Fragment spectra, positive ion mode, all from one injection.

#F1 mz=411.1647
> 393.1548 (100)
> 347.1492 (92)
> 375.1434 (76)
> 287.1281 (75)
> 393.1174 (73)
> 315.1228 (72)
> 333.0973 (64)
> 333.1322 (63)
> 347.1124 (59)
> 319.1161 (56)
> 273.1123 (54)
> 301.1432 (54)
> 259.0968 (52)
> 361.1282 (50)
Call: C20H27O9+; most likely C20H26O9 as [M+H]+. No structure assigned. (p = 0.96). It comes off at 777 s.
Annotated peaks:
  m/z 259.0968 C15H15O4+
  m/z 273.1123 C16H17O4+
  m/z 287.1281 C17H19O4+
  m/z 301.1432 C18H21O4+
  m/z 315.1228 C18H19O5+ loss of C2H8O4
  m/z 333.0973 C17H17O7+ loss of C3H10O2
  m/z 347.1124 C18H19O7+ loss of C2H8O2
  m/z 347.1492 C19H23O6+ loss of CH2O2 + H2O
  m/z 361.1282 C19H21O7+ loss of CH6O2
  m/z 375.1434 C20H23O7+ loss of 2 H2O
  m/z 393.1548 C20H25O8+ loss of H2O

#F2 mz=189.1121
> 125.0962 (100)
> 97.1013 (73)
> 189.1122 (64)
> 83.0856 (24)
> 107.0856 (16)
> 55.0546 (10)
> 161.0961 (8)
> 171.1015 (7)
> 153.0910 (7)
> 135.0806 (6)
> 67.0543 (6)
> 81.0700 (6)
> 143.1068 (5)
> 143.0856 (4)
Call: C9H17O4+; most likely C9H16O4 as [M+H]+. No structure assigned. (p = 0.96). It comes off at 787 s.
Chance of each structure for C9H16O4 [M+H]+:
  Azelaic acid, O=C(O)CCCCCCCC(=O)O, p=0.25
  3-ethylheptanedioic acid, CCC(CCCC(=O)O)CC(=O)O, p=0.03
  3,4-dimethylheptanedioic acid, CC(CCC(=O)O)C(C)CC(=O)O, p=0.03
  other, p=0.69
Annotated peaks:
  m/z 55.0546 C4H7+
  m/z 67.0543 C5H7+
  m/z 81.0700 C6H9+
  m/z 83.0856 C6H11+
  m/z 97.1013 C7H13+ loss of C2H4O4
  m/z 107.0856 C8H11+ loss of CH6O4
  m/z 125.0962 C8H13O+ loss of CH2O2 + H2O
  m/z 135.0806 C9H11O+ loss of 3 H2O
  m/z 143.1068 C8H15O2+ loss of CH2O2
  m/z 153.0910 C9H13O2+ loss of 2 H2O
  m/z 171.1015 C9H15O3+ loss of H2O
  m/z 189.1122 C9H17O4+ precursor

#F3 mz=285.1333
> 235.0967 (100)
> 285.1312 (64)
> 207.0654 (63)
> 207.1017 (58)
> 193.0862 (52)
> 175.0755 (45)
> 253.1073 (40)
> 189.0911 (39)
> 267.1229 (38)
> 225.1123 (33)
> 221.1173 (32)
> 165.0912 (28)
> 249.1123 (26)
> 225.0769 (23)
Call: No annotation. It comes off at 766 s.

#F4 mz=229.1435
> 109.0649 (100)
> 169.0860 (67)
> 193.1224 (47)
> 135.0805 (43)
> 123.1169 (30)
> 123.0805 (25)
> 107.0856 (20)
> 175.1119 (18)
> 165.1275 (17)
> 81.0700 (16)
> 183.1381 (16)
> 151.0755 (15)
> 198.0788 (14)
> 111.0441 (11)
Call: Composition C12H21O4+; not identified further. (p = 1.00). It comes off at 780 s.
Annotated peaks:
  m/z 81.0700 C6H9+
  m/z 107.0856 C8H11+
  m/z 109.0649 C7H9O+
  m/z 111.0441 C6H7O2+
  m/z 123.0805 C8H11O+
  m/z 123.1169 C9H15+
  m/z 135.0805 C9H11O+ loss of C3H10O3
  m/z 151.0755 C9H11O2+ loss of C3H10O2
  m/z 165.1275 C11H17O+ loss of CH2O2 + H2O
  m/z 169.0860 C9H13O3+ loss of C3H8O
  m/z 175.1119 C12H15O+ loss of 3 H2O
  m/z 183.1381 C11H19O2+ loss of CH2O2
  m/z 193.1224 C12H17O2+ loss of 2 H2O

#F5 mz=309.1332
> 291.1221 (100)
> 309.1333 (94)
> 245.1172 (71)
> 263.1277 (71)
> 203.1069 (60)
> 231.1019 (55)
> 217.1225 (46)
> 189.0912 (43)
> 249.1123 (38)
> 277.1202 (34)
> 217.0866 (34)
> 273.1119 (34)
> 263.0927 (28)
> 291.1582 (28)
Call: C16H21O6+; most likely C16H20O6 as [M+H]+. No structure assigned. (p = 0.80). It comes off at 767 s.
Annotated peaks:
  m/z 189.0912 C12H13O2+
  m/z 203.1069 C13H15O2+
  m/z 217.0866 C13H13O3+ loss of C3H8O3
  m/z 217.1225 C14H17O2+ loss of C2H4O4
  m/z 231.1019 C14H15O3+ loss of C2H6O3
  m/z 245.1172 C15H17O3+ loss of CH2O2 + H2O
  m/z 249.1123 C14H17O4+ loss of C2H4O2
  m/z 263.1277 C15H19O4+ loss of CH2O2
  m/z 273.1119 C16H17O4+ loss of 2 H2O
  m/z 291.1221 C16H19O5+ loss of H2O
  m/z 309.1333 C16H21O6+ precursor

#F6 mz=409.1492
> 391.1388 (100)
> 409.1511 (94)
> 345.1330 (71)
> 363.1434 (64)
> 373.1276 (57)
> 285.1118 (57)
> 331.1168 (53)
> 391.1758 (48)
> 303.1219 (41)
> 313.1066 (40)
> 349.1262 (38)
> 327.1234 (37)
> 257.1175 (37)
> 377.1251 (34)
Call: C20H25O9+; most likely C20H24O9 as [M+H]+. No structure assigned. (p = 0.92). It comes off at 777 s.
Chance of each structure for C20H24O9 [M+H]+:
  Eurycomanone, C=C1C(O)C2(O)OCC34C(CC5C(C)=CC(=O)C(O)C5(C)C23)OC(=O)C(O)C14O, p=0.05
  CC1C(=O)OC2C(O)C34C5CC(C(C)(C)C)C36CC(=O)OC6OC4(C(=O)O5)C12O, p=0.05
  CC1=CC(=O)C(O)C2(C)C1CC1OC(=O)C(O)C3(O)C(C)C4(O)C(=O)OCC13C42, p=0.03
  other, p=0.87
Annotated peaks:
  m/z 257.1175 C16H17O3+
  m/z 285.1118 C17H17O4+
  m/z 313.1066 C18H17O5+ loss of C2H8O4
  m/z 327.1234 C19H19O5+ loss of CH6O4
  m/z 345.1330 C19H21O6+ loss of CH2O2 + H2O
  m/z 363.1434 C19H23O7+ loss of CH2O2
  m/z 373.1276 C20H21O7+ loss of 2 H2O
  m/z 391.1388 C20H23O8+ loss of H2O
  m/z 409.1511 C20H25O9+ precursor

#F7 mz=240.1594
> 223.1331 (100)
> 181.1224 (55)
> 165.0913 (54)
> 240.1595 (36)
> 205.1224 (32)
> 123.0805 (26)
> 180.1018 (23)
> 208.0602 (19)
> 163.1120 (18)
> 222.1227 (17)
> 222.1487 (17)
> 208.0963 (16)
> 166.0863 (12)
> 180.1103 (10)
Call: Composition C13H22NO3+; not identified further. (p = 1.00). It comes off at 796 s.
Annotated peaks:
  m/z 123.0805 C8H11O+
  m/z 163.1120 C11H15O+ loss of C2H7NO2
  m/z 165.0913 C10H13O2+ loss of C3H9NO
  m/z 166.0863 C9H12NO2+ loss of C4H10O
  m/z 180.1018 C10H14NO2+ loss of C3H8O
  m/z 181.1224 C11H17O2+ loss of C2H5NO
  m/z 205.1224 C13H17O2+ loss of H2O + NH3
  m/z 222.1487 C13H20NO2+ loss of H2O
  m/z 223.1331 C13H19O3+ loss of NH3
  m/z 240.1595 C13H22NO3+ precursor

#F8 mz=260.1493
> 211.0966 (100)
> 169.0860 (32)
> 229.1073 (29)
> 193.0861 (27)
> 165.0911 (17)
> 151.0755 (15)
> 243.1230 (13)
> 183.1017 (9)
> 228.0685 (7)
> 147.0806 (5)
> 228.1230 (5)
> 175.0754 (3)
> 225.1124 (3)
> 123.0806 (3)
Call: Composition C12H22NO5+; not identified further. (p = 1.00). It comes off at 772 s.
Annotated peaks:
  m/z 147.0806 C10H11O+
  m/z 151.0755 C9H11O2+
  m/z 165.0911 C10H13O2+ loss of C2H9NO3
  m/z 169.0860 C9H13O3+ loss of C3H9NO2
  m/z 183.1017 C10H15O3+ loss of C2H7NO2
  m/z 193.0861 C11H13O3+ loss of CH9NO2
  m/z 211.0966 C11H15O4+ loss of CH7NO
  m/z 228.1230 C11H18NO4+ loss of CH4O
  m/z 229.1073 C11H17O5+ loss of CH5N
  m/z 243.1230 C12H19O5+ loss of NH3

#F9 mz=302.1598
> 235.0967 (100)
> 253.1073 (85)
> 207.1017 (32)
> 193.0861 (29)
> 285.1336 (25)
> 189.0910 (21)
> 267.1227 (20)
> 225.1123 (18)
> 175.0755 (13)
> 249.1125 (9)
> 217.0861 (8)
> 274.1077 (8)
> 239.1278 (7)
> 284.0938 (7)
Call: Composition C14H24NO6+; not identified further. (p = 1.00). It comes off at 765 s.
Annotated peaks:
  m/z 175.0755 C11H11O2+
  m/z 189.0910 C12H13O2+
  m/z 193.0861 C11H13O3+
  m/z 207.1017 C12H15O3+ loss of C2H9NO3
  m/z 217.0861 C13H13O3+ loss of CH11NO3
  m/z 225.1123 C12H17O4+ loss of C2H7NO2
  m/z 235.0967 C13H15O4+ loss of CH9NO2
  m/z 239.1278 C13H19O4+ loss of CH5NO2
  m/z 249.1125 C14H17O4+ loss of 2 H2O + NH3
  m/z 253.1073 C13H17O5+ loss of CH7NO
  m/z 267.1227 C14H19O5+ loss of H2O + NH3
  m/z 285.1336 C14H21O6+ loss of NH3

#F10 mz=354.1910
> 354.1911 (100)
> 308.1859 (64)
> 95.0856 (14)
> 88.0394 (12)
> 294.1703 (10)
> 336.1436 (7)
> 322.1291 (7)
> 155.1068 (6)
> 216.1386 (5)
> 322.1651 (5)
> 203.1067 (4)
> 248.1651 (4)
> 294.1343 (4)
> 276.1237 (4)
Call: C18H28NO6+; most likely C18H27NO6 as [M+H]+. No structure assigned. (p = 0.88). It comes off at 777 s.
Annotated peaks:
  m/z 88.0394 C3H6NO2+
  m/z 95.0856 C7H11+
  m/z 155.1068 C9H15O2+
  m/z 203.1067 C13H15O2+
  m/z 216.1386 C14H18NO+
  m/z 248.1651 C15H22NO2+
  m/z 276.1237 C15H18NO4+ loss of C3H10O2
  m/z 294.1343 C15H20NO5+ loss of C3H8O
  m/z 294.1703 C16H24NO4+ loss of C2H4O2
  m/z 308.1859 C17H26NO4+ loss of CH2O2
  m/z 322.1651 C17H24NO5+ loss of CH4O
  m/z 354.1911 C18H28NO6+ precursor

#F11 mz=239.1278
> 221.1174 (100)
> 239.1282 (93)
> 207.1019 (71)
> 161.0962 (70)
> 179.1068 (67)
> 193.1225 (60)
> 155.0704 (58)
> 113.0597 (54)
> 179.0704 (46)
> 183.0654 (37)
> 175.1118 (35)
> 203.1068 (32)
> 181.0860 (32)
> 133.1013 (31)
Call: Composition C13H19O4+; not identified further. (p = 1.00). It comes off at 781 s.
Annotated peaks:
  m/z 113.0597 C6H9O2+
  m/z 133.1013 C10H13+
  m/z 155.0704 C8H11O3+ loss of C5H8O
  m/z 161.0962 C11H13O+ loss of C2H6O3
  m/z 175.1118 C12H15O+ loss of CH2O2 + H2O
  m/z 179.0704 C10H11O3+ loss of C3H8O
  m/z 179.1068 C11H15O2+ loss of C2H4O2
  m/z 181.0860 C10H13O3+ loss of C3H6O
  m/z 183.0654 C9H11O4+ loss of C4H8
  m/z 193.1225 C12H17O2+ loss of CH2O2
  m/z 203.1068 C13H15O2+ loss of 2 H2O
  m/z 207.1019 C12H15O3+ loss of CH4O
  m/z 221.1174 C13H17O3+ loss of H2O
  m/z 239.1282 C13H19O4+ precursor

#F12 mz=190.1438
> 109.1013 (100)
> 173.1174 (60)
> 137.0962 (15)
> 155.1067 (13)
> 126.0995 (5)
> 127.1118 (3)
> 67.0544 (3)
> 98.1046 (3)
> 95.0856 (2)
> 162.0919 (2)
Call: Composition C9H20NO3+; not identified further. (p = 1.00). It comes off at 784 s.
Annotated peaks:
  m/z 109.1013 C8H13+ loss of CH7NO3
  m/z 137.0962 C9H13O+ loss of 2 H2O + NH3
  m/z 155.1067 C9H15O2+ loss of H2O + NH3
  m/z 173.1174 C9H17O3+ loss of NH3

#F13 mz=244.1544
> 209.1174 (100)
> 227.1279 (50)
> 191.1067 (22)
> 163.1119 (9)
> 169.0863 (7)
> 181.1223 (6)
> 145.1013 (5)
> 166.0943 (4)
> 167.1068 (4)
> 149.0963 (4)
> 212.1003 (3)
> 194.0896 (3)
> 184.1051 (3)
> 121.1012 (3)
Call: Composition C12H22NO4+; not identified further. (p = 1.00). It comes off at 785 s.
Annotated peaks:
  m/z 145.1013 C11H13+ loss of CH9NO4
  m/z 163.1119 C11H15O+ loss of CH7NO3
  m/z 169.0863 C9H13O3+ loss of C3H9NO
  m/z 181.1223 C11H17O2+ loss of CH5NO2
  m/z 191.1067 C12H15O2+ loss of 2 H2O + NH3
  m/z 209.1174 C12H17O3+ loss of H2O + NH3
  m/z 227.1279 C12H19O4+ loss of NH3

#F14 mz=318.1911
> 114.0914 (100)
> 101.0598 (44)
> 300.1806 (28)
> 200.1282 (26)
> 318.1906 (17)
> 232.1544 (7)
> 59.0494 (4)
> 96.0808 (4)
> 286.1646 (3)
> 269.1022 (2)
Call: C15H28NO6+; most likely C15H27NO6 as [M+H]+. No structure assigned. (p = 0.99). It comes off at 791 s.
Annotated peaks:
  m/z 59.0494 C3H7O+
  m/z 101.0598 C5H9O2+
  m/z 114.0914 C6H12NO+
  m/z 200.1282 C10H18NO3+
  m/z 232.1544 C11H22NO4+ loss of C4H6O2
  m/z 300.1806 C15H26NO5+ loss of H2O
  m/z 318.1906 C15H28NO6+ precursor

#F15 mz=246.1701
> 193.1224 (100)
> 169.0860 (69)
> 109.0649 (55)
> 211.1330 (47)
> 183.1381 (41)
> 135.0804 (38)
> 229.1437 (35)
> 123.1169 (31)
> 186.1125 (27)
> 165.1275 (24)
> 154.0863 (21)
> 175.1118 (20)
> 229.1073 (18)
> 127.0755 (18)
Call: Composition C12H24NO4+; not identified further. (p = 1.00). It comes off at 781 s.
Annotated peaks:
  m/z 109.0649 C7H9O+
  m/z 123.1169 C9H15+
  m/z 127.0755 C7H11O2+
  m/z 135.0804 C9H11O+
  m/z 165.1275 C11H17O+ loss of CH7NO3
  m/z 169.0860 C9H13O3+ loss of C3H11NO
  m/z 175.1118 C12H15O+ loss of H9NO3
  m/z 183.1381 C11H19O2+ loss of CH5NO2
  m/z 186.1125 C9H16NO3+ loss of C3H8O
  m/z 193.1224 C12H17O2+ loss of 2 H2O + NH3
  m/z 211.1330 C12H19O3+ loss of H2O + NH3
  m/z 229.1437 C12H21O4+ loss of NH3

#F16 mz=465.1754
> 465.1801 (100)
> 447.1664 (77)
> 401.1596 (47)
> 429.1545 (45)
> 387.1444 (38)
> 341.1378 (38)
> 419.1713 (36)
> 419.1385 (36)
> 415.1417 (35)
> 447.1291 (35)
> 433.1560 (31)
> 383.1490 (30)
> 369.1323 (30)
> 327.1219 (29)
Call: No confident match or formula. It comes off at 783 s.

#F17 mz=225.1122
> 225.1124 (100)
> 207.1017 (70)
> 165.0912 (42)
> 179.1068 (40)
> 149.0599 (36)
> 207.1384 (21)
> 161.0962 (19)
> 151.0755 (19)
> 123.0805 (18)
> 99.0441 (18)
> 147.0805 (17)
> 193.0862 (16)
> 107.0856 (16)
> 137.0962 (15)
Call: C12H17O4+; most likely C12H16O4 as [M+H]+. No structure assigned. (p = 0.83). It comes off at 790 s.
Annotated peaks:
  m/z 99.0441 C5H7O2+
  m/z 107.0856 C8H11+
  m/z 123.0805 C8H11O+
  m/z 137.0962 C9H13O+ loss of C3H4O3
  m/z 147.0805 C10H11O+ loss of C2H6O3
  m/z 149.0599 C9H9O2+ loss of C3H8O2
  m/z 151.0755 C9H11O2+ loss of C3H6O2
  m/z 161.0962 C11H13O+ loss of CH2O2 + H2O
  m/z 165.0912 C10H13O2+ loss of C2H4O2
  m/z 179.1068 C11H15O2+ loss of CH2O2
  m/z 193.0862 C11H13O3+ loss of CH4O
  m/z 207.1017 C12H15O3+ loss of H2O
  m/z 225.1124 C12H17O4+ precursor

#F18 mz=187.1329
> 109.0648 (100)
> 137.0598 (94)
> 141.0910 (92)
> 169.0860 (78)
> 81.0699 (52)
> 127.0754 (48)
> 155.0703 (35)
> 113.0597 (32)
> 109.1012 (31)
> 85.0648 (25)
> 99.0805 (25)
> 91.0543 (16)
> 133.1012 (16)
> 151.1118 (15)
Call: C10H19O3+; most likely C10H18O3 as [M+H]+. No structure assigned. (p = 0.90). It comes off at 768 s.
Annotated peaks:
  m/z 81.0699 C6H9+
  m/z 85.0648 C5H9O+
  m/z 91.0543 C7H7+ loss of C3H12O3
  m/z 99.0805 C6H11O+ loss of C4H8O2
  m/z 109.0648 C7H9O+ loss of C3H10O2
  m/z 109.1012 C8H13+ loss of C2H6O3
  m/z 113.0597 C6H9O2+ loss of C4H10O
  m/z 127.0754 C7H11O2+ loss of C3H8O
  m/z 133.1012 C10H13+ loss of 3 H2O
  m/z 141.0910 C8H13O2+ loss of C2H6O
  m/z 151.1118 C10H15O+ loss of 2 H2O

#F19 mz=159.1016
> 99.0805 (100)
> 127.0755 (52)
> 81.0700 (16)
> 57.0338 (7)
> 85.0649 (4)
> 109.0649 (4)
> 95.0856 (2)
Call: C8H15O3+; most likely C8H14O3 as [M+H]+. No structure assigned. (p = 0.96). It comes off at 784 s.
Annotated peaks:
  m/z 57.0338 C3H5O+
  m/z 81.0700 C6H9+ loss of C2H6O3
  m/z 85.0649 C5H9O+ loss of C3H6O2
  m/z 99.0805 C6H11O+ loss of C2H4O2
  m/z 127.0755 C7H11O2+ loss of CH4O

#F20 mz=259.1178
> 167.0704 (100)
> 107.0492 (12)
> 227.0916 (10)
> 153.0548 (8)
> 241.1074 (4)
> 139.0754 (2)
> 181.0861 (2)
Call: C12H19O6+; most likely C12H18O6 as [M+H]+. No structure assigned. (p = 0.96). It comes off at 779 s.
Annotated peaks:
  m/z 107.0492 C7H7O+
  m/z 153.0548 C8H9O3+
  m/z 167.0704 C9H11O3+ loss of C3H8O3
  m/z 227.0916 C11H15O5+ loss of CH4O

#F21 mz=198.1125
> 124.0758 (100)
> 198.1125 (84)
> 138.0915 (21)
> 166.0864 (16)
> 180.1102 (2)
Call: C10H16NO3+; most likely C10H15NO3 as [M+H]+. No structure assigned. (p = 0.73). It comes off at 761 s.
Annotated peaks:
  m/z 124.0758 C7H10NO+ loss of C3H6O2
  m/z 138.0915 C8H12NO+ loss of C2H4O2
  m/z 166.0864 C9H12NO2+ loss of CH4O
  m/z 198.1125 C10H16NO3+ precursor

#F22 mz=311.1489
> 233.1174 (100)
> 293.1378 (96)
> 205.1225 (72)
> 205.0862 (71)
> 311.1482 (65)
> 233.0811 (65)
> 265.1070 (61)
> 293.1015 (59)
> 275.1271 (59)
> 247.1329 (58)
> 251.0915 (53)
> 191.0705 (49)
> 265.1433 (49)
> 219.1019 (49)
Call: C16H23O6+; most likely C16H22O6 as [M+H]+. No structure assigned. (p = 0.95). It comes off at 764 s.
Annotated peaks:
  m/z 191.0705 C11H11O3+
  m/z 205.0862 C12H13O3+
  m/z 205.1225 C13H17O2+
  m/z 219.1019 C13H15O3+ loss of C3H8O3
  m/z 233.0811 C13H13O4+ loss of C3H10O2
  m/z 233.1174 C14H17O3+ loss of C2H6O3
  m/z 247.1329 C15H19O3+ loss of CH2O2 + H2O
  m/z 251.0915 C13H15O5+ loss of C3H8O
  m/z 265.1070 C14H17O5+ loss of C2H6O
  m/z 265.1433 C15H21O4+ loss of CH2O2
  m/z 275.1271 C16H19O4+ loss of 2 H2O
  m/z 293.1378 C16H21O5+ loss of H2O
  m/z 311.1482 C16H23O6+ precursor

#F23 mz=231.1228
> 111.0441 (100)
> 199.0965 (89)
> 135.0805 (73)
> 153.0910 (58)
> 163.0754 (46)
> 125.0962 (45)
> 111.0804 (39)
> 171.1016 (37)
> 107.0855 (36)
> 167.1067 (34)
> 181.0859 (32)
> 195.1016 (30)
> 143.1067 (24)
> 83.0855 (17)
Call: C11H19O5+; most likely C11H18O5 as [M+H]+. No structure assigned. (p = 0.87). It comes off at 760 s.
Annotated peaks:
  m/z 83.0855 C6H11+
  m/z 107.0855 C8H11+
  m/z 111.0441 C6H7O2+
  m/z 111.0804 C7H11O+
  m/z 125.0962 C8H13O+
  m/z 135.0805 C9H11O+ loss of C2H8O4
  m/z 143.1067 C8H15O2+ loss of C3H4O3
  m/z 153.0910 C9H13O2+ loss of C2H6O3
  m/z 163.0754 C10H11O2+ loss of CH8O3
  m/z 167.1067 C10H15O2+ loss of CH2O2 + H2O
  m/z 171.1016 C9H15O3+ loss of C2H4O2
  m/z 181.0859 C10H13O3+ loss of CH6O2
  m/z 195.1016 C11H15O3+ loss of 2 H2O
  m/z 199.0965 C10H15O4+ loss of CH4O

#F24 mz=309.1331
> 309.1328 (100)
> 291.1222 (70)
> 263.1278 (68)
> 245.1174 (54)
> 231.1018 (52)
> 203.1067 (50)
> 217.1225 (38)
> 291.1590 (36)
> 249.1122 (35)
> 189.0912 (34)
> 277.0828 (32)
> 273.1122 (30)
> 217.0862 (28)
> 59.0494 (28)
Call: C16H21O6+; most likely C16H20O6 as [M+H]+. No structure assigned. (p = 0.78). It comes off at 795 s.
Annotated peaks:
  m/z 59.0494 C3H7O+
  m/z 189.0912 C12H13O2+
  m/z 203.1067 C13H15O2+
  m/z 217.0862 C13H13O3+ loss of C3H8O3
  m/z 217.1225 C14H17O2+ loss of C2H4O4
  m/z 231.1018 C14H15O3+ loss of C2H6O3
  m/z 245.1174 C15H17O3+ loss of CH2O2 + H2O
  m/z 249.1122 C14H17O4+ loss of C2H4O2
  m/z 263.1278 C15H19O4+ loss of CH2O2
  m/z 273.1122 C16H17O4+ loss of 2 H2O
  m/z 291.1222 C16H19O5+ loss of H2O
  m/z 309.1328 C16H21O6+ precursor

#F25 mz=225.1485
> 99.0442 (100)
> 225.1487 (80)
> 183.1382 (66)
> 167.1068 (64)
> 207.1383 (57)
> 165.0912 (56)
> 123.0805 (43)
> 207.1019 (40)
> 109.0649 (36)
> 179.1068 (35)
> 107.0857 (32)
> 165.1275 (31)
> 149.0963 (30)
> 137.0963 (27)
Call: Composition C13H21O3+; not identified further. (p = 1.00). It comes off at 784 s.
Annotated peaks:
  m/z 99.0442 C5H7O2+
  m/z 107.0857 C8H11+
  m/z 109.0649 C7H9O+
  m/z 123.0805 C8H11O+
  m/z 137.0963 C9H13O+ loss of C4H8O2
  m/z 149.0963 C10H13O+ loss of C3H8O2
  m/z 165.0912 C10H13O2+ loss of C3H8O
  m/z 165.1275 C11H17O+ loss of C2H4O2
  m/z 167.1068 C10H15O2+ loss of C3H6O
  m/z 179.1068 C11H15O2+ loss of C2H6O
  m/z 183.1382 C11H19O2+ loss of C2H2O
  m/z 207.1383 C13H19O2+ loss of H2O
  m/z 225.1487 C13H21O3+ precursor

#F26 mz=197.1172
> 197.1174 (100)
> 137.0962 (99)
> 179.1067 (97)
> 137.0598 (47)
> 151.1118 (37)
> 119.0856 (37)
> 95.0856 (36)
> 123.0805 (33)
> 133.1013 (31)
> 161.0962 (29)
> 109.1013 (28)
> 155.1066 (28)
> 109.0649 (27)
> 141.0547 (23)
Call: Composition C11H17O3+; not identified further. (p = 1.00). It comes off at 789 s.
Annotated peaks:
  m/z 95.0856 C7H11+
  m/z 109.0649 C7H9O+ loss of C4H8O2
  m/z 109.1013 C8H13+ loss of C3H4O3
  m/z 119.0856 C9H11+ loss of C2H6O3
  m/z 123.0805 C8H11O+ loss of C3H6O2
  m/z 133.1013 C10H13+ loss of CH2O2 + H2O
  m/z 137.0598 C8H9O2+ loss of C3H8O
  m/z 137.0962 C9H13O+ loss of C2H4O2
  m/z 141.0547 C7H9O3+ loss of C4H8
  m/z 151.1118 C10H15O+ loss of CH2O2
  m/z 155.1066 C9H15O2+ loss of C2H2O
  m/z 161.0962 C11H13O+ loss of 2 H2O
  m/z 179.1067 C11H15O2+ loss of H2O
  m/z 197.1174 C11H17O3+ precursor

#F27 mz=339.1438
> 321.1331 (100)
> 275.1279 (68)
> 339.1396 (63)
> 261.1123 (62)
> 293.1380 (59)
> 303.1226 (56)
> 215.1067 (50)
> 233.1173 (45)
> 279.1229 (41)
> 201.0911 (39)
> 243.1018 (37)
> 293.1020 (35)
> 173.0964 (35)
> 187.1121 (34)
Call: Unassigned. It comes off at 785 s.

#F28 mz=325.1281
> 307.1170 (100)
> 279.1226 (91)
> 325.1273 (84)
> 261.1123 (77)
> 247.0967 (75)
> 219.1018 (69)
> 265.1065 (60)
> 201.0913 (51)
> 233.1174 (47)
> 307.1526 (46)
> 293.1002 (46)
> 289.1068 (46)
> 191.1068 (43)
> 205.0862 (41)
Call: Composition C16H21O7+; not identified further. (p = 1.00). It comes off at 778 s.
Annotated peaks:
  m/z 191.1068 C12H15O2+
  m/z 201.0913 C13H13O2+
  m/z 205.0862 C12H13O3+
  m/z 219.1018 C13H15O3+
  m/z 233.1174 C14H17O3+ loss of C2H4O4
  m/z 247.0967 C14H15O4+ loss of C2H6O3
  m/z 261.1123 C15H17O4+ loss of CH2O2 + H2O
  m/z 265.1065 C14H17O5+ loss of C2H4O2
  m/z 279.1226 C15H19O5+ loss of CH2O2
  m/z 289.1068 C16H17O5+ loss of 2 H2O
  m/z 307.1170 C16H19O6+ loss of H2O
  m/z 325.1273 C16H21O7+ precursor

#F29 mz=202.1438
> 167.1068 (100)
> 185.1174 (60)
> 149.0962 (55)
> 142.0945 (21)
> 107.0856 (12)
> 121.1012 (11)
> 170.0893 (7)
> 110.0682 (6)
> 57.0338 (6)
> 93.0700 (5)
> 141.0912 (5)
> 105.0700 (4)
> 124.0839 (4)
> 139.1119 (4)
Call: C10H20NO3+; most likely C10H16O3 as [M+NH4]+. No structure assigned. (p = 0.96). It comes off at 772 s.
Chance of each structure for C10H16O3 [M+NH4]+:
  CC(=O)CCCCC1CCC(=O)O1 (in silico), p=0.17
  CC(=O)CCC1CC(=O)OC1(C)C, p=0.03
  6,6-dimethyl-5-(2-oxopropyl)oxan-2-one, CC(=O)CC1CCC(=O)OC1(C)C, p=0.03
  other, p=0.77
Annotated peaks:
  m/z 57.0338 C3H5O+
  m/z 93.0700 C7H9+
  m/z 105.0700 C8H9+ loss of C2H11NO3
  m/z 107.0856 C8H11+ loss of C2H9NO3
  m/z 121.1012 C9H13+ loss of CH7NO3
  m/z 141.0912 C8H13O2+ loss of C2H7NO
  m/z 149.0962 C10H13O+ loss of 2 H2O + NH3
  m/z 167.1068 C10H15O2+ loss of H2O + NH3
  m/z 185.1174 C10H17O3+ loss of NH3

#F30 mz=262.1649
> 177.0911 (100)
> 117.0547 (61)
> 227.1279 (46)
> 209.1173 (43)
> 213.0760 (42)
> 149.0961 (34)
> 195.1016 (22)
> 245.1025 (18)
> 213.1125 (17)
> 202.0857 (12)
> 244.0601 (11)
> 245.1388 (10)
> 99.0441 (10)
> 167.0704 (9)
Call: C12H24NO5+; most likely C12H20O5 as [M+NH4]+. No structure assigned. (p = 0.98). It comes off at 771 s.
Annotated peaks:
  m/z 99.0441 C5H7O2+
  m/z 117.0547 C5H9O3+
  m/z 149.0961 C10H13O+
  m/z 167.0704 C9H11O3+ loss of C3H13NO2
  m/z 177.0911 C11H13O2+ loss of CH11NO3
  m/z 195.1016 C11H15O3+ loss of CH9NO2
  m/z 209.1173 C12H17O3+ loss of 2 H2O + NH3
  m/z 213.1125 C11H17O4+ loss of CH7NO
  m/z 227.1279 C12H19O4+ loss of H2O + NH3
  m/z 245.1388 C12H21O5+ loss of NH3

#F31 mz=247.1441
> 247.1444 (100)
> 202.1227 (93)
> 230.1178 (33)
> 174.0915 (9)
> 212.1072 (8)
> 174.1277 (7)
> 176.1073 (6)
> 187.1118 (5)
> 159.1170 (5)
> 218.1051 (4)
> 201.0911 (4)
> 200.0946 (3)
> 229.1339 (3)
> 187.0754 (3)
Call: Composition C14H19N2O2+; not identified further. (p = 1.00). It comes off at 761 s.
Annotated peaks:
  m/z 159.1170 C12H15+ loss of C2H4N2O2
  m/z 174.0915 C11H12NO+ loss of C3H7NO
  m/z 174.1277 C12H16N+ loss of C2H3NO2
  m/z 176.1073 C11H14NO+ loss of C3H5NO
  m/z 187.1118 C13H15O+ loss of CH4N2O
  m/z 201.0911 C13H13O2+ loss of CH6N2
  m/z 202.1227 C13H16NO+ loss of CH3NO
  m/z 212.1072 C14H14NO+ loss of H2O + NH3
  m/z 230.1178 C14H16NO2+ loss of NH3
  m/z 247.1444 C14H19N2O2+ precursor

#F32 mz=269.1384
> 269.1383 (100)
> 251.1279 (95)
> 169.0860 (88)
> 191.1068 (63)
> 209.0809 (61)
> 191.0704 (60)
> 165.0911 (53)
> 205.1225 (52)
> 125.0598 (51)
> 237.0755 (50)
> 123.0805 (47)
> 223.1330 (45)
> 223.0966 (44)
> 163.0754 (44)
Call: Composition C14H21O5+; not identified further. (p = 1.00). It comes off at 782 s.
Annotated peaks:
  m/z 123.0805 C8H11O+
  m/z 125.0598 C7H9O2+
  m/z 163.0754 C10H11O2+
  m/z 165.0911 C10H13O2+
  m/z 169.0860 C9H13O3+
  m/z 191.0704 C11H11O3+ loss of C3H10O2
  m/z 191.1068 C12H15O2+ loss of C2H6O3
  m/z 205.1225 C13H17O2+ loss of CH2O2 + H2O
  m/z 209.0809 C11H13O4+ loss of C3H8O
  m/z 223.0966 C12H15O4+ loss of C2H6O
  m/z 223.1330 C13H19O3+ loss of CH2O2
  m/z 251.1279 C14H19O4+ loss of H2O
  m/z 269.1383 C14H21O5+ precursor

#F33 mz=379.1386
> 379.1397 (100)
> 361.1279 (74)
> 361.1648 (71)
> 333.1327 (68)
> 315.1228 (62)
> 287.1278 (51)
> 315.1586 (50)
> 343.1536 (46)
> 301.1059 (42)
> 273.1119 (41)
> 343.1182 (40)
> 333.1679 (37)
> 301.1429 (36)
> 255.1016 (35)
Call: Composition C19H23O8+; not identified further. (p = 0.99). It comes off at 795 s.
Annotated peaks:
  m/z 255.1016 C16H15O3+
  m/z 273.1119 C16H17O4+
  m/z 287.1278 C17H19O4+ loss of C2H4O4
  m/z 301.1429 C18H21O4+ loss of CH2O4
  m/z 315.1228 C18H19O5+ loss of CH2O2 + H2O
  m/z 333.1327 C18H21O6+ loss of CH2O2
  m/z 343.1182 C19H19O6+ loss of 2 H2O
  m/z 361.1279 C19H21O7+ loss of H2O
  m/z 379.1397 C19H23O8+ precursor

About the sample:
Source given for the study: environmental samples
Method: laboratory 24
Material: algae extract 5% in marine DOM
Extract: PPL solid-phase extraction
Dataset: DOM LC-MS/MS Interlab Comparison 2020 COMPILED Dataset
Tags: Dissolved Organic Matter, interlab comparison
